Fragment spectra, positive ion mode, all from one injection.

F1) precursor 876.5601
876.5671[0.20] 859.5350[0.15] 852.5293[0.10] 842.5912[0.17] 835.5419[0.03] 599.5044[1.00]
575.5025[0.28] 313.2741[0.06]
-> Level 3: PI 36:4 | C45H79O13P | [M+NH4]+. Only the total of carbons and double bonds is known. Retention 5.3 min.
Annotated peaks: 313.2741 = C19H37O3+; 575.5025 = C37H67O4+; 599.5044 = C39H67O4+; 859.5350 = C45H80O13P+ (loss of NH3); 876.5671 = C45H83NO13P+ (precursor)

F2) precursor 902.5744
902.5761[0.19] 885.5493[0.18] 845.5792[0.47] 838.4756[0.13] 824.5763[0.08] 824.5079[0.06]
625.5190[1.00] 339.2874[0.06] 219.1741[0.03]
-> Composition C47H85NO13P+; not identified further. Likely class: Glycerophospholipids. Retention 5.4 min.
Annotated peaks: 339.2874 = C21H39O3+; 824.5079 = C44H75NO11P+ (loss of C3H10O2); 824.5763 = C46H83NO9P+ (loss of CH2O4); 845.5792 = C45H84NO11P+•; 885.5493 = C47H82O13P+ (loss of NH3); 902.5761 = C47H85NO13P+ (precursor)

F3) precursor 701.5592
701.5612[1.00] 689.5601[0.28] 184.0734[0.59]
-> [M+H]+ of SM 34:2;O2, C39H77N2O6P. Retention 5.5 min.
Annotated peaks: 184.0734 = C5H15NO4P+; 701.5612 = C39H78N2O6P+ (precursor)

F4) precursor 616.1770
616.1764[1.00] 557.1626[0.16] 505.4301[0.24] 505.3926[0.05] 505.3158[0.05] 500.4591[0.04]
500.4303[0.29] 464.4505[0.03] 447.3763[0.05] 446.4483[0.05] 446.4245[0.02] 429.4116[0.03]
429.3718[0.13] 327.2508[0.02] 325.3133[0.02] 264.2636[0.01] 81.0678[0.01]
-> No annotation. Retention 5.6 min.

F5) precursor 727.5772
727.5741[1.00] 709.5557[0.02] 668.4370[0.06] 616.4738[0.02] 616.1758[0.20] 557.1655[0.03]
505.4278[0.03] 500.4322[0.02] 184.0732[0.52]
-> [M+H]+ of SM 36:3;O2, C41H79N2O6P (rule-based lipid annotation). Retention 5.6 min.
Annotated peaks: 184.0732 = C5H15NO4P+; 727.5741 = C41H80N2O6P+ (precursor)

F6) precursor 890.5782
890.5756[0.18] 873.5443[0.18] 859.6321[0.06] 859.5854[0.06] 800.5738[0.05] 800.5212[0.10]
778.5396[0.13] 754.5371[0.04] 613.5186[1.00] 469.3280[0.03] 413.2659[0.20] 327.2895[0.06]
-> phosphatidylinositol; PI 37:4; C46H81O13P; [M+NH4]+. Retention 5.6 min.
Annotated peaks: 327.2895 = C20H39O3+; 613.5186 = C40H69O4+; 873.5443 = C46H82O13P+ (loss of NH3); 890.5756 = C46H85NO13P+ (precursor)

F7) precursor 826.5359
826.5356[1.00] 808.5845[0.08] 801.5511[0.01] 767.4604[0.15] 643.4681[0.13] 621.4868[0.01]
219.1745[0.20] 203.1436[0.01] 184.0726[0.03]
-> Ion C46H78NNaO8P+, likely [M+Na]+ of C46H78NO8P; structure open. Retention 5.7 min.
Annotated peaks: 203.1436 = C14H19O+; 219.1745 = C15H23O+; 767.4604 = C43H69NaO8P+ (loss of C3H9N); 826.5356 = C46H78NNaO8P+ (precursor)

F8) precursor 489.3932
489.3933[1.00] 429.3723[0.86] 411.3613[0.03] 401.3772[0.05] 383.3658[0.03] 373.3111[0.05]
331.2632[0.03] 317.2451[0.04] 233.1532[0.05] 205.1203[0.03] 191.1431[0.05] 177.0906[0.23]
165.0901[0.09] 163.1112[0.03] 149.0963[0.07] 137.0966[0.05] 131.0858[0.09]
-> Composition C31H53O4+; not identified further. Likely class: Prenol lipids. Retention 5.7 min.
Annotated peaks: 131.0858 = C10H11+; 137.0966 = C9H13O+; 149.0963 = C10H13O+; 165.0901 = C10H13O2+; 177.0906 = C11H13O2+; 191.1431 = C13H19O+; 233.1532 = C15H21O2+; 373.3111 = C25H41O2+; 401.3772 = C28H49O+ (loss of C3H4O3); 429.3723 = C29H49O2+ (loss of C2H4O2); 489.3933 = C31H53O4+ (precursor)

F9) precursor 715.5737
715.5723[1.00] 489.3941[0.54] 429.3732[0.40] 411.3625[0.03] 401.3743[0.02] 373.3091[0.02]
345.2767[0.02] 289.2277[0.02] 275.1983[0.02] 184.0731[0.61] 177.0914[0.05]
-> [M+H]+ of SM 35:2;O2, C40H79N2O6P (rule-based lipid annotation). Retention 5.7 min.
Annotated peaks: 177.0914 = C11H13O2+; 184.0731 = C5H15NO4P+; 715.5723 = C40H80N2O6P+ (precursor)

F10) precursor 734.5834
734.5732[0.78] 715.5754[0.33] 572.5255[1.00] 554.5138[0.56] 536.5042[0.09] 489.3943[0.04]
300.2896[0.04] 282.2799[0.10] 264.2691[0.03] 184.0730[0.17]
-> Ion C40H80NO10+, likely [M+H]+ of C40H79NO10; structure open. Retention 5.7 min.
Annotated peaks: 184.0730 = C9H12O4+•; 282.2799 = C18H36NO+; 536.5042 = C34H66NO3+; 554.5138 = C34H68NO4+; 572.5255 = C34H70NO5+; 734.5732 = C40H80NO10+ (precursor)

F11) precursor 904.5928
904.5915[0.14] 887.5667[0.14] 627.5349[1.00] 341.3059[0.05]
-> Ion C47H87NO13P+, likely [M+NH4]+ of C47H83O13P; structure open. Likely class: Glycerophospholipids. Retention 5.9 min.
Annotated peaks: 341.3059 = C21H41O3+; 627.5349 = C41H71O4+; 887.5667 = C47H84O13P+ (loss of NH3); 904.5915 = C47H87NO13P+ (precursor)

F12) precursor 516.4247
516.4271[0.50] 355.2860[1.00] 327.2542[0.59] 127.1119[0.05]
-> Ion C29H58NO6+, likely [M+NH4]+ of C29H54O6; structure open. Retention 6.0 min.
Annotated peaks: 127.1119 = C8H15O+; 327.2542 = C19H35O4+; 355.2860 = C21H39O4+; 516.4271 = C29H58NO6+ (precursor)

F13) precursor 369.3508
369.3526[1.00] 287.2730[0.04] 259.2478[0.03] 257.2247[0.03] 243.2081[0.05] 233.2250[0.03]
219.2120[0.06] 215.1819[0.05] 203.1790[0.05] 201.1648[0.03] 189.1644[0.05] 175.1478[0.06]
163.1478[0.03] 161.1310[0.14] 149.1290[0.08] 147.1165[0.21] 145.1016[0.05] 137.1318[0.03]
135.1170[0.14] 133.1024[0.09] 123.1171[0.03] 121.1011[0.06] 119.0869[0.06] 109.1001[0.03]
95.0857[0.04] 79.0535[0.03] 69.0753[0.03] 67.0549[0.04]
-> Composition C27H45+; not identified further. Retention 6.1 min.
Annotated peaks: 67.0549 = C5H7+; 79.0535 = C6H7+; 95.0857 = C7H11+; 109.1001 = C8H13+; 121.1011 = C9H13+; 123.1171 = C9H15+; 133.1024 = C10H13+; 135.1170 = C10H15+; 137.1318 = C10H17+; 145.1016 = C11H13+; 147.1165 = C11H15+; 163.1478 = C12H19+; 175.1478 = C13H19+; 189.1644 = C14H21+; 201.1648 = C15H21+; 203.1790 = C15H23+; 219.2120 = C16H27+; 233.2250 = C17H29+; 257.2247 = C19H29+; 287.2730 = C21H35+ (loss of C6H10); 369.3526 = C27H45+ (precursor)

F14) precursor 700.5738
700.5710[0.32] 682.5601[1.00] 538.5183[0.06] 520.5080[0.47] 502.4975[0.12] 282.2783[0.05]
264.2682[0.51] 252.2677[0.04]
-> HexCer 18:1;O2/16:0, C40H77NO8, [M+H]+; hexosylceramide by its class-specific fragments. Retention 6.2 min.
Annotated peaks: 264.2682 = C18H34N+; 282.2783 = C18H36NO+; 502.4975 = C34H64NO+; 520.5080 = C34H66NO2+; 538.5183 = C34H68NO3+; 682.5601 = C40H76NO7+ (loss of H2O); 700.5710 = C40H78NO8+ (precursor)

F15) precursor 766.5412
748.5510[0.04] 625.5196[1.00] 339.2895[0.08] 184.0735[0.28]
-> Composition C43H77NO8P+; not identified further. Retention 6.5 min.
Annotated peaks: 184.0735 = C5H15NO4P+; 339.2895 = C21H39O3+; 625.5196 = C41H69O4+

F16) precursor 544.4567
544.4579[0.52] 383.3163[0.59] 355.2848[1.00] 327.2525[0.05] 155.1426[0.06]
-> Ion C31H62NO6+, likely [M+NH4]+ of C31H58O6; structure open. Retention 6.6 min.
Annotated peaks: 155.1426 = C10H19O+; 327.2525 = C19H35O4+; 355.2848 = C21H39O4+; 383.3163 = C23H43O4+; 544.4579 = C31H62NO6+ (precursor)

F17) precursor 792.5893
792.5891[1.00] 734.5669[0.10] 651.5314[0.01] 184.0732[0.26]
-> [M+H]+ of PC O-38:6, C46H82NO7P (rule-based lipid annotation). Retention 6.6 min.
Annotated peaks: 184.0732 = C5H15NO4P+; 734.5669 = C44H79O6P+•; 792.5891 = C46H83NO7P+ (precursor)

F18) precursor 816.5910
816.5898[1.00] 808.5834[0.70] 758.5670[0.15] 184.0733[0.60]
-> Lipid: PC O-40:8 (C48H82NO7P, [M+H]+). Retention 6.6 min.
Annotated peaks: 184.0733 = C5H15NO4P+; 758.5670 = C46H79O6P+•; 816.5898 = C48H83NO7P+ (precursor)

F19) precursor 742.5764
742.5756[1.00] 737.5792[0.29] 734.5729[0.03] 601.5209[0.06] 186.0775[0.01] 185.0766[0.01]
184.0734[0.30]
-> [M+H]+ of PC O-34:3, C42H80NO7P (rule-based lipid annotation). Retention 6.7 min.
Annotated peaks: 184.0734 = C5H15NO4P+; 601.5209 = C39H69O4+; 742.5756 = C42H81NO7P+ (precursor)

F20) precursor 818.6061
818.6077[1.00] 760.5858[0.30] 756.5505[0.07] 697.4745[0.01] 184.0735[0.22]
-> [M+H]+ of PC O-40:7, C48H84NO7P (rule-based lipid annotation). Retention 6.7 min.
Annotated peaks: 184.0735 = C5H15NO4P+; 756.5505 = C46H77O6P+•; 818.6077 = C48H85NO7P+ (precursor)

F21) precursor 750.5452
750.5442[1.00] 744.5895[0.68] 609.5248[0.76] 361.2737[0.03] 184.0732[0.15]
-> Composition C43H77NO7P+; not identified further. Retention 6.7 min.
Annotated peaks: 184.0732 = C5H15NO4P+; 361.2737 = C23H37O3+; 609.5248 = C41H69O3+; 750.5442 = C43H77NO7P+ (precursor)

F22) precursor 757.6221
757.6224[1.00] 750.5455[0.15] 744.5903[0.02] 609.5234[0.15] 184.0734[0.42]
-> [M+H]+ of SM 38:2;O2, C43H85N2O6P (rule-based lipid annotation). Retention 6.8 min.
Annotated peaks: 184.0734 = C5H15NO4P+; 757.6224 = C43H86N2O6P+ (precursor)

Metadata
Organism: Mus musculus
Study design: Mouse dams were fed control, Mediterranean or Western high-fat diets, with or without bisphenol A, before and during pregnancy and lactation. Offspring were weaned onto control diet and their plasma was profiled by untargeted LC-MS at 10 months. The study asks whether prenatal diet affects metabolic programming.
Run details: treatment: maternal Western diet plus BPA; time: 10 months; material: plasma
Project: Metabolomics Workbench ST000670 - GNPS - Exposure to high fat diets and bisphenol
